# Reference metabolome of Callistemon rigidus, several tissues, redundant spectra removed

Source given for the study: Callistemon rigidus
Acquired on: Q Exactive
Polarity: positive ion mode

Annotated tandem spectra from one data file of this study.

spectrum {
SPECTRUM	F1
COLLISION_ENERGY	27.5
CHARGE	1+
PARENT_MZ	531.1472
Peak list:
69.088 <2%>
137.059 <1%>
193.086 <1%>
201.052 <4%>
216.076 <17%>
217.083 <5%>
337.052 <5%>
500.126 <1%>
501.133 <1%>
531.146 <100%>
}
Ion C24H28NaO12+, likely [M+Na]+ of C24H28O12; structure open.
Peak assignments: 531.146 precursor | 337.052 C13H14NaO9+ | 217.083 C11H14NaO3+ | 216.076 C11H13NaO3+• | 201.052 C10H10NaO3+ | 193.086 C11H13O3+

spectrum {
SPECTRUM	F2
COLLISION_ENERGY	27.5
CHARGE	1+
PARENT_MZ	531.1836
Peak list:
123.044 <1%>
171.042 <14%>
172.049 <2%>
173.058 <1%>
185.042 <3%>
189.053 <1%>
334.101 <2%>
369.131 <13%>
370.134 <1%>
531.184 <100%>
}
Ion C25H32NaO11+, likely [M+Na]+ of C25H32O11; structure open.
Peak assignments: 531.184 precursor | 369.131 C19H22NaO6+ | 189.053 C9H10NaO3+ | 185.042 C6H10NaO5+ | 173.058 C9H10NaO2+ | 172.049 C9H9NaO2+• | 171.042 C9H8NaO2+ | 123.044 C7H7O2+

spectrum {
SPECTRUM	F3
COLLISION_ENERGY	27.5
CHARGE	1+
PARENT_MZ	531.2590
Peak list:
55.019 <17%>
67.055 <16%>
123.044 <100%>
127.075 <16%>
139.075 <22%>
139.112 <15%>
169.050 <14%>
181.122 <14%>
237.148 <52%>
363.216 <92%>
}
Composition C29H39O9+; not identified further.
Peak assignments: 363.216 C21H31O5+ | 237.148 C14H21O3+ | 181.122 C11H17O2+ | 169.050 C8H9O4+ | 139.112 C9H15O+ | 139.075 C8H11O2+ | 127.075 C7H11O2+ | 123.044 C7H7O2+ | 67.055 C5H7+ | 55.019 C3H3O+

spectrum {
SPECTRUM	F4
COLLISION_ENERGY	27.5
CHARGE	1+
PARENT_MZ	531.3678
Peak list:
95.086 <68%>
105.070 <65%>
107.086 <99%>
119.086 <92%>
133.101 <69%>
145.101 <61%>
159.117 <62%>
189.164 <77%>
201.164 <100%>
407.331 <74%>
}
Ion C32H51O6+, likely [M+H]+ of C32H50O6; structure open.
Peak assignments: 407.331 C29H43O+ | 201.164 C15H21+ | 189.164 C14H21+ | 159.117 C12H15+ | 145.101 C11H13+ | 133.101 C10H13+ | 119.086 C9H11+ | 107.086 C8H11+ | 105.070 C8H9+ | 95.086 C7H11+

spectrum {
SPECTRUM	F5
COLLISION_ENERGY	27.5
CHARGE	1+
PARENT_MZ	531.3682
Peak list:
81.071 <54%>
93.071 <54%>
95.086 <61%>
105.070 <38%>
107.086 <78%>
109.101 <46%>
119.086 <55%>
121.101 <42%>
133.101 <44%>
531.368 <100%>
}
Composition C32H51O6+; not identified further.
Peak assignments: 531.368 precursor | 133.101 C10H13+ | 121.101 C9H13+ | 119.086 C9H11+ | 109.101 C8H13+ | 107.086 C8H11+ | 105.070 C8H9+ | 95.086 C7H11+ | 93.071 C7H9+ | 81.071 C6H9+

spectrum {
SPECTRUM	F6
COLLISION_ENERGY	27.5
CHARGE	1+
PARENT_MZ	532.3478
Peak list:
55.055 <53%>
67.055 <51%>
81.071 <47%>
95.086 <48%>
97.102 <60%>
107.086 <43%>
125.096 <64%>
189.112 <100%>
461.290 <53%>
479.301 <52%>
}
Ion C27H50NO9+, likely [M+NH4]+ of C27H46O9; structure open.
Peak assignments: 479.301 C27H43O7+ (2 H2O + NH3 lost) | 461.290 C27H41O6+ (H9NO3 lost) | 189.112 C9H17O4+ | 125.096 C8H13O+ | 107.086 C8H11+ | 97.102 C7H13+ | 95.086 C7H11+ | 81.071 C6H9+ | 67.055 C5H7+ | 55.055 C4H7+

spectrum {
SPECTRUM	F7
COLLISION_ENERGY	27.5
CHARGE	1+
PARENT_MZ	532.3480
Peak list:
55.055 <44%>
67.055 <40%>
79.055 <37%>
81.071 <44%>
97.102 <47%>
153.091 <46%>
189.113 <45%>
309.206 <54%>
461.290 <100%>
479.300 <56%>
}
Ion C27H50NO9+, likely [M+NH4]+ of C27H46O9; structure open.
Peak assignments: 479.300 C27H43O7+ (2 H2O + NH3 lost) | 461.290 C27H41O6+ (H9NO3 lost) | 309.206 C18H29O4+ | 189.113 C9H17O4+ | 153.091 C9H13O2+ | 97.102 C7H13+ | 81.071 C6H9+ | 79.055 C6H7+ | 67.055 C5H7+ | 55.055 C4H7+

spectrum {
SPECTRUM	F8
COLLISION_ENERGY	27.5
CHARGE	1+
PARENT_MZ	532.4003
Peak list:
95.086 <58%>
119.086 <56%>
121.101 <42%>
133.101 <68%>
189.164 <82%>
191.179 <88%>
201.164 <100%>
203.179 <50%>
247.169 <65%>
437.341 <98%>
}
Ion C32H54NO5+, likely [M+NH4]+ of C32H50O5; structure open.
Peak assignments: 437.341 C30H45O2+ (C2H9NO3 lost) | 247.169 C16H23O2+ | 203.179 C15H23+ | 201.164 C15H21+ | 191.179 C14H23+ | 189.164 C14H21+ | 133.101 C10H13+ | 121.101 C9H13+ | 119.086 C9H11+ | 95.086 C7H11+

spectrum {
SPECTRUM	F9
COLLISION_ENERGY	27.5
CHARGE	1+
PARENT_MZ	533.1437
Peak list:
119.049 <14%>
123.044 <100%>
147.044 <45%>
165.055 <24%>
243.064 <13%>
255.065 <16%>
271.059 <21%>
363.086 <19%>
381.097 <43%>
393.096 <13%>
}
Ion C29H25O10+, likely [M+H]+ of C29H24O10; structure open.
Peak assignments: 393.096 C22H17O7+ | 381.097 C21H17O7+ | 363.086 C21H15O6+ | 255.065 C15H11O4+ | 165.055 C9H9O3+ | 147.044 C9H7O2+ | 123.044 C7H7O2+ | 119.049 C8H7O+
Possible structures for C29H24O10 [M+H]+ (probability): Oc1cc(O)cc(C2c3c(O)cc4c(c3OC2c2ccc(O)c(O)c2)CC(O)C(c2ccc(O)c(O)c2)O4)c1 (in silico) 0.05 | jezonocinol A, Oc1cc(O)cc(C2c3c(cc(O)c4c3OC(c3ccc(O)c(O)c3)C(O)C4)OC2c2ccc(O)c(O)c2)c1 0.04 | Oc1cc(O)cc(C2c3c(cc4c(c3O)CC(O)C(c3ccc(O)c(O)c3)O4)OC2c2ccc(O)c(O)c2)c1 (in silico) 0.04 | none of these 0.87

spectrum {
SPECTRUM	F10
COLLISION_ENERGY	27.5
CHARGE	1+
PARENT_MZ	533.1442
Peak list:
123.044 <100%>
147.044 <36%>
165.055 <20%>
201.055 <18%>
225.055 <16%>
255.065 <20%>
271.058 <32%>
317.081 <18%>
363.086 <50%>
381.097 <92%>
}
Ion C29H25O10+, likely [M+H]+ of C29H24O10; structure open.
Peak assignments: 381.097 C21H17O7+ | 363.086 C21H15O6+ | 317.081 C20H13O4+ | 255.065 C15H11O4+ | 225.055 C14H9O3+ | 201.055 C12H9O3+ | 165.055 C9H9O3+ | 147.044 C9H7O2+ | 123.044 C7H7O2+
Possible structures for C29H24O10 [M+H]+ (probability): Oc1cc(O)cc(C2c3c(O)cc4c(c3OC2c2ccc(O)c(O)c2)CC(O)C(c2ccc(O)c(O)c2)O4)c1 (in silico) 0.05 | jezonocinol A, Oc1cc(O)cc(C2c3c(cc(O)c4c3OC(c3ccc(O)c(O)c3)C(O)C4)OC2c2ccc(O)c(O)c2)c1 0.04 | Oc1cc(O)cc(C2c3c(cc4c(c3O)CC(O)C(c3ccc(O)c(O)c3)O4)OC2c2ccc(O)c(O)c2)c1 (in silico) 0.04 | none of these 0.87

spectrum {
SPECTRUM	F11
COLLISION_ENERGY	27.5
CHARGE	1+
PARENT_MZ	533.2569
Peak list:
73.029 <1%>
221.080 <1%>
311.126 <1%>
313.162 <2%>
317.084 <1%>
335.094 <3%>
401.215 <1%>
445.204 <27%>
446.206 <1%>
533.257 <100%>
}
Ion C23H42NaO12+, likely [M+Na]+ of C23H42O12; structure open.
Peak assignments: 533.257 precursor | 445.204 C19H34NaO10+ (C4H8O2 lost) | 335.094 C11H20NaO10+ | 313.162 C14H26NaO6+

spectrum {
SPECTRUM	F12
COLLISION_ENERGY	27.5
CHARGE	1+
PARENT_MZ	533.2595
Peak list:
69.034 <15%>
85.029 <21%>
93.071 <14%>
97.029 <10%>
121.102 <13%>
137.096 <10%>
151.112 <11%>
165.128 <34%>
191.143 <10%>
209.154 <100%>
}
Ion C25H41O12+, likely [M+H]+ of C25H40O12; structure open.
Peak assignments: 209.154 C13H21O2+ | 191.143 C13H19O+ | 165.128 C11H17O+ | 151.112 C10H15O+ | 137.096 C9H13O+ | 121.102 C9H13+ | 97.029 C5H5O2+ | 93.071 C7H9+ | 85.029 C4H5O2+ | 69.034 C4H5O+
